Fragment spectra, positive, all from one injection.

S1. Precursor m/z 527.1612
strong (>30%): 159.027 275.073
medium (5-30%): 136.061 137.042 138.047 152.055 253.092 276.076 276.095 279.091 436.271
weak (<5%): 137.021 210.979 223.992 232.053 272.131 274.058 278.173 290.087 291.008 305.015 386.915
Composition C20H24N8NaO8+; not identified further. (p = 0.94). tR 39 s.
Fragment ions: m/z 136.061 C5H6N5+

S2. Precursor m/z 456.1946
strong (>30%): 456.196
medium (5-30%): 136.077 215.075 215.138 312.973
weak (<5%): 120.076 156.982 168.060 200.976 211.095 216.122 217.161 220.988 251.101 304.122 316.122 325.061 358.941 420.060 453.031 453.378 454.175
Unassigned. tR 55 s.

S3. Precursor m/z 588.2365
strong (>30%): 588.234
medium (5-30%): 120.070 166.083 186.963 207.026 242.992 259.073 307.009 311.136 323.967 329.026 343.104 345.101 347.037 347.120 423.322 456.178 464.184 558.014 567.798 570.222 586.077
Not annotated. tR 52 s.

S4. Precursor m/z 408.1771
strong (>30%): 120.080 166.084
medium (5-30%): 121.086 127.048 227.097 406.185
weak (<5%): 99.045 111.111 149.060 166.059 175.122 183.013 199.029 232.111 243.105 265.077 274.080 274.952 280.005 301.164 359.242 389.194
C17H23FN7O4+ fits the precursor and fragments; [M+H]+ of C17H22FN7O4. Structure not assigned. tR 46 s.
Fragment ions: m/z 120.080 C8H10N+ | m/z 127.048 C5H7N2O2+ | m/z 227.097 C14H12FN2+ | m/z 274.080 C13H12N3O4+

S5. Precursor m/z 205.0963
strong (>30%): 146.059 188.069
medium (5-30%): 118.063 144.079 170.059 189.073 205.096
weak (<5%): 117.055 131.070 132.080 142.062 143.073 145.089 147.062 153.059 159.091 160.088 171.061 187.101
[M+H]+ of Tryptophan (C11H12N2O2); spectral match. OC(=O)C(N)Cc1c[nH]c2ccccc12 The isomer O=C(O)CNCc1c[nH]c2ccccc12 fits about as well. Belongs to Organoheterocyclic compounds > Indoles and derivatives. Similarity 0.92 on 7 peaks. tR 106 s.
Fragment ions: m/z 132.080 C9H10N+ (C2H3NO2 lost) | m/z 144.079 C10H10N+ (CH3NO2 lost) | m/z 146.059 C9H8NO+ (C2H5NO lost) | m/z 159.091 C10H11N2+ (CH2O2 lost) | m/z 170.059 C11H8NO+ (H2O + NH3 lost) | m/z 188.069 C11H10NO2+ (NH3 lost) | m/z 205.096 C11H13N2O2+ (precursor)

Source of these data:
Source: Homo sapiens
MS platform: maXis impact HD
Sample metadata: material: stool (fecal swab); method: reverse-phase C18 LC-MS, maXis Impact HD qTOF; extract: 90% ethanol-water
Dataset: American Gut Phase 1 - Metabolomics
Tags: human, stool, fecal, metabolome
